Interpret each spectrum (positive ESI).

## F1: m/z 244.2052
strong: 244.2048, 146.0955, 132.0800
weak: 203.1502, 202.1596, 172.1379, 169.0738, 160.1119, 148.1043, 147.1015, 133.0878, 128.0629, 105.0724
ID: Ion formula C17H26N+; adduct and structure open. It comes off at 185 s.
Peak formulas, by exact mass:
- 244.2048 C17H26N+ (precursor)
- 160.1119 C11H14N+ (loss of C6H12)
- 146.0955 C10H12N+ (loss of C7H14)
- 132.0800 C9H10N+

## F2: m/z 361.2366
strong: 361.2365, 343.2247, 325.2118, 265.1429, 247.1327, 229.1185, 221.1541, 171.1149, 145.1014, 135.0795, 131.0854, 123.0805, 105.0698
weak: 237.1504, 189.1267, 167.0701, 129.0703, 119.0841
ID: Ion formula C22H33O4+; adduct and structure open. It comes off at 199 s.
Peak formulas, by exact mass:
- 361.2365 C22H33O4+ (precursor)
- 343.2247 C22H31O3+ (loss of H2O)
- 265.1429 C15H21O4+ (loss of C7H12)
- 247.1327 C15H19O3+
- 221.1541 C14H21O2+
- 189.1267 C13H17O+
- 167.0701 C9H11O3+
- 145.1014 C11H13+
- 135.0795 C9H11O+
- 131.0854 C10H11+
- 129.0703 C10H9+
- 123.0805 C8H11O+
- 105.0698 C8H9+

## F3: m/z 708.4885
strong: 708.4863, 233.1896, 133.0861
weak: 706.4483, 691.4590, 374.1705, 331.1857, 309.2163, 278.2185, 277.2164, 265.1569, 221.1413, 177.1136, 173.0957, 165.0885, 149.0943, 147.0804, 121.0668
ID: Ion formula C36H70NO12+; adduct and structure open. It comes off at 329 s.
Peak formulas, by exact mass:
- 708.4863 C36H70NO12+ (precursor)
- 691.4590 C36H67O12+ (loss of NH3)
- 374.1705 C21H26O6+•
- 277.2164 C18H29O2+
- 265.1569 C19H21O+
- 233.1896 C16H25O+
- 221.1413 C13H19NO2+•
- 177.1136 C11H15NO+•
- 173.0957 C12H13O+
- 147.0804 C10H11O+
- 133.0861 C6H13O3+

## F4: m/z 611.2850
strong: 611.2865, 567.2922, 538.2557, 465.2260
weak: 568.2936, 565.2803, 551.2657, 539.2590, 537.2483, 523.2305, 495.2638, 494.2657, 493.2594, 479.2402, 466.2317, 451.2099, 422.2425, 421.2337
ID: Likely formula C35H38N4O6 ([M+H]+, ion C35H39N4O6+). Likely class: Tetrapyrroles and derivatives. It comes off at 330 s.
Peak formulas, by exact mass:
- 611.2865 C35H39N4O6+ (precursor)
- 567.2922 C34H39N4O4+ (loss of CO2)
- 565.2803 C34H37N4O4+ (loss of CH2O2)
- 551.2657 C33H35N4O4+ (loss of C2H4O2)
- 538.2557 C34H36NO5+ (loss of CH3N3O)
- 537.2483 C32H33N4O4+ (loss of C3H6O2)
- 523.2305 C31H31N4O4+ (loss of C4H8O2)
- 495.2638 C32H35N2O3+
- 422.2425 C25H32N3O3+

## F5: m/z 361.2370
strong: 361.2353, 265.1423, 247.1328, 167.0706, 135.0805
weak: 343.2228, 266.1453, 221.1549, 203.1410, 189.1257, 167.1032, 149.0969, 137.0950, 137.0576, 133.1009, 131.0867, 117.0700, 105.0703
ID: Ion formula C22H33O4+; adduct and structure open. It comes off at 340 s.
Peak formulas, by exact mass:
- 361.2353 C22H33O4+ (precursor)
- 265.1423 C15H21O4+ (loss of C7H12)
- 247.1328 C15H19O3+
- 167.0706 C9H11O3+
- 137.0950 C9H13O+
- 135.0805 C9H11O+
- 133.1009 C10H13+
- 117.0700 C9H9+
- 105.0703 C8H9+

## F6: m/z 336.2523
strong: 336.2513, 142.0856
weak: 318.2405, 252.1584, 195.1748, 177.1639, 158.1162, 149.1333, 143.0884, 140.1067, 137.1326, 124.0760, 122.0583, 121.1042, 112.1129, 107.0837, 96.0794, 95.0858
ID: Ion formula C20H34NO3+; adduct and structure open. It comes off at 354 s.
Peak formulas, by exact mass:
- 336.2513 C20H34NO3+ (precursor)
- 318.2405 C20H32NO2+ (loss of H2O)
- 252.1584 C14H22NO3+ (loss of C6H12)
- 177.1639 C13H21+
- 158.1162 C8H16NO2+
- 142.0856 C7H12NO2+
- 140.1067 C8H14NO+
- 137.1326 C10H17+
- 124.0760 C7H10NO+
- 95.0858 C7H11+

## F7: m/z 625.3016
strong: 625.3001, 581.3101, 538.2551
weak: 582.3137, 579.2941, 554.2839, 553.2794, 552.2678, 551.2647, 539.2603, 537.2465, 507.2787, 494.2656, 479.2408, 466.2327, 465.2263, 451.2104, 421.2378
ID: Likely formula C36H40N4O6 ([M+H]+, ion C36H41N4O6+). It comes off at 357 s.
Peak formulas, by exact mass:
- 625.3001 C36H41N4O6+ (precursor)
- 581.3101 C35H41N4O4+ (loss of CO2)
- 579.2941 C35H39N4O4+ (loss of CH2O2)
- 553.2794 C33H37N4O4+ (loss of C3H4O2)
- 551.2647 C33H35N4O4+ (loss of C3H6O2)
- 538.2551 C34H36NO5+ (loss of C2H5N3O)
- 537.2465 C32H33N4O4+ (loss of C4H8O2)

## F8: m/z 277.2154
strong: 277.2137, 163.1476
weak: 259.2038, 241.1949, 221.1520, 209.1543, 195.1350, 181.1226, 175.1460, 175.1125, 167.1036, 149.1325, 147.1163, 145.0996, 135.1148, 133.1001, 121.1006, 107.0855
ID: Ion formula C18H29O2+; adduct and structure open. It comes off at 395 s.
Peak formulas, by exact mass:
- 277.2137 C18H29O2+ (precursor)
- 259.2038 C18H27O+ (loss of H2O)
- 241.1949 C18H25+ (loss of 2 H2O)
- 221.1520 C14H21O2+ (loss of C4H8)
- 181.1226 C11H17O2+ (loss of C7H12)
- 163.1476 C12H19+
- 149.1325 C11H17+
- 147.1163 C11H15+
- 133.1001 C10H13+
- 121.1006 C9H13+
- 107.0855 C8H11+

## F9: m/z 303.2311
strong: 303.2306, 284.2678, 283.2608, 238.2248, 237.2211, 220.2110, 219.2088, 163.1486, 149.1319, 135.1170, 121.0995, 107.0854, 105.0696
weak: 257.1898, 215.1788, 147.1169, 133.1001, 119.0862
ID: Ion formula C20H31O2+; adduct and structure open. It comes off at 427 s.
Peak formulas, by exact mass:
- 303.2306 C20H31O2+ (precursor)
- 257.1898 C18H25O+ (loss of C2H6O)
- 237.2211 C16H29O+ (loss of C4H2O)
- 219.2088 C16H27+ (loss of C4H4O2)
- 215.1788 C16H23+ (loss of C4H8O2)
- 163.1486 C12H19+
- 149.1319 C11H17+
- 147.1169 C11H15+
- 135.1170 C10H15+
- 133.1001 C10H13+
- 107.0854 C8H11+
- 105.0696 C8H9+

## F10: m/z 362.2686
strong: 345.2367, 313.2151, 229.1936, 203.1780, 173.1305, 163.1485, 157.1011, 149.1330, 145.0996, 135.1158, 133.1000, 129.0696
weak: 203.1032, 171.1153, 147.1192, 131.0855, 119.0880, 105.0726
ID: Ion formula C22H36NO3+; adduct and structure open. It comes off at 441 s.
Peak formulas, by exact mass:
- 313.2151 C21H29O2+ (loss of CH7NO)
- 229.1936 C17H25+
- 203.1780 C15H23+
- 171.1153 C13H15+
- 163.1485 C12H19+
- 157.1011 C12H13+
- 135.1158 C10H15+
- 133.1000 C10H13+
- 131.0855 C10H11+
- 129.0696 C10H9+

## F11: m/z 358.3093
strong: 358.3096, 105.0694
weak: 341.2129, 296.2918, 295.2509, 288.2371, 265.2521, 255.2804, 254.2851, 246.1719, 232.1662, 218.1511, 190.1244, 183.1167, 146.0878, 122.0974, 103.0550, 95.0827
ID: Ion formula C24H40NO+; adduct and structure open. It comes off at 499 s.
Peak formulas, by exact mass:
- 358.3096 C24H40NO+ (precursor)
- 265.2521 C18H33O+ (loss of C6H7N)
- 183.1167 C14H15+
- 105.0694 C8H9+

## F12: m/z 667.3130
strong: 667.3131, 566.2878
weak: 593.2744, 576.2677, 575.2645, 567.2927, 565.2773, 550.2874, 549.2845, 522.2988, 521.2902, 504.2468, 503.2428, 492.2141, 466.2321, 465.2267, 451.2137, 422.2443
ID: Likely formula C38H42N4O7 ([M+H]+, ion C38H43N4O7+). Likely class: Tetrapyrroles and derivatives. It comes off at 552 s.
Ranked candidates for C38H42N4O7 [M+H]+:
- C=Cc1c(C)c2cc3nc(c4c5nc(cc6[nH]c(cc1[nH]2)c(C)c6CC)C(C)=C5C(=O)OC4(O)C(=O)OCC)C(CCC(=O)OCC)C3C, p=44%
- COC(=O)CCC1=C(C)C2=NC1=CC1=NC(=Cc3[nH]c(c(=C(C)O)c3C)=CC3=NC(=C2)C(CCC(=O)OC)=C3C)C(C)=C1CCC(=O)OC, p=6%
- CCOC(=O)CC(O)=c1c(C)c2[nH]c1=CC1=NC(=CC3=NC(=CC4=NC(=C2)C(C)=C4CCC(=O)OC)C(CCC(=O)OC)=C3C)C(C)=C1C, p=4%
- none of these, p=46%
Peak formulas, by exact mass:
- 667.3131 C38H43N4O7+ (precursor)
- 593.2744 C35H37N4O5+ (loss of C3H6O2)
- 576.2677 C32H38N3O7+ (loss of C6H5N)
- 575.2645 C35H35N4O4+ (loss of C3H8O3)
- 566.2878 C36H40NO5+
- 565.2773 C34H37N4O4+
- 522.2988 C35H40NO3+
- 492.2141 C32H30NO4+
- 466.2321 C26H32N3O5+

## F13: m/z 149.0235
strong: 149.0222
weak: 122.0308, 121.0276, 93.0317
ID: Ion formula C8H5O3+; adduct and structure open. It comes off at 567 s.
Peak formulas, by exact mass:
- 149.0222 C8H5O3+ (precursor)
- 121.0276 C7H5O2+ (loss of CO)

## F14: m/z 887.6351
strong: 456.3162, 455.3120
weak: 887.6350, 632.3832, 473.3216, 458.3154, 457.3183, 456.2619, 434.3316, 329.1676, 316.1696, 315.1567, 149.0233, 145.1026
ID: Ion formula C54H88NaO8+; adduct and structure open. It comes off at 605 s.

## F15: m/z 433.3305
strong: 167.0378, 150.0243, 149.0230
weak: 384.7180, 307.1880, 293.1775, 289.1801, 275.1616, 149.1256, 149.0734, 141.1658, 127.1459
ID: Ion formula C27H45O4+; adduct and structure open. It comes off at 608 s.
Peak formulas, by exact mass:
- 307.1880 C18H27O4+
- 289.1801 C18H25O3+
- 149.0230 C8H5O3+

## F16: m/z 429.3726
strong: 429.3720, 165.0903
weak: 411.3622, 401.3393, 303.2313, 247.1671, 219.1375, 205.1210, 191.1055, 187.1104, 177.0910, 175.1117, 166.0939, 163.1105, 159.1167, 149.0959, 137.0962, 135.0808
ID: Ion formula C29H49O2+; adduct and structure open. It comes off at 626 s.
Peak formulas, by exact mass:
- 429.3720 C29H49O2+ (precursor)
- 411.3622 C29H47O+ (loss of H2O)
- 401.3393 C27H45O2+ (loss of C2H4)
- 303.2313 C20H31O2+
- 219.1375 C14H19O2+
- 205.1210 C13H17O2+
- 191.1055 C12H15O2+
- 187.1104 C13H15O+
- 177.0910 C11H13O2+
- 175.1117 C12H15O+
- 165.0903 C10H13O2+
- 163.1105 C11H15O+
- 159.1167 C12H15+
- 149.0959 C10H13O+
- 137.0962 C9H13O+
- 135.0808 C9H11O+

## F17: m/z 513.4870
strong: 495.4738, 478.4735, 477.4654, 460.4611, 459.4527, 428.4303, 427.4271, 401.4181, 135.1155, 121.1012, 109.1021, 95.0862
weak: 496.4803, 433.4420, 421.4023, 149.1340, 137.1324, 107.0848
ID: Ion formula C32H65O4+; adduct and structure open. It comes off at 642 s.
Peak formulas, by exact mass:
- 495.4738 C32H63O3+ (loss of H2O)
- 477.4654 C32H61O2+ (loss of 2 H2O)
- 459.4527 C32H59O+ (loss of 3 H2O)
- 427.4271 C31H55+ (loss of CH10O4)
- 137.1324 C10H17+
- 135.1155 C10H15+
- 121.1012 C9H13+
- 107.0848 C8H11+
- 95.0862 C7H11+

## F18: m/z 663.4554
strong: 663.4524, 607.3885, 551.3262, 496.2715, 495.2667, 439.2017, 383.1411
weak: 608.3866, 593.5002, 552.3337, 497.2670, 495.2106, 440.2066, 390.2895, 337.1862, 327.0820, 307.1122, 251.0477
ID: [M+H]+, C42H63O4P, CC(C)(C)c1ccc(OP(=O)(Oc2ccc(C(C)(C)C)cc2C(C)(C)C)Oc2ccc(C(C)(C)C)cc2C(C)(C)C)c(C(C)(C)C)c1, Tris(2,4-di-tert-butylphenyl)phosphate [level 2] Isomers are not excluded. Belongs to Organic acids and derivatives > Organic phosphoric acids and derivatives. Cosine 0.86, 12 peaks. It comes off at 703 s.
Peak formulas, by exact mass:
- 663.4524 C42H64O4P+ (precursor)
- 607.3885 C38H56O4P+ (loss of C4H8)
- 551.3262 C34H48O4P+
- 495.2667 C30H40O4P+
- 439.2017 C26H32O4P+
- 383.1411 C22H24O4P+

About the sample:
Sample origin: Alcyonacea (coral)
Instrument: maXis 4G
Preparation in this study: Extracts analysed on a maXis 4G Q-TOF mass spectrometer.
Sample: method: maXis 4G, LC-MS/MS; material: coral extract
Dataset: SIO coral
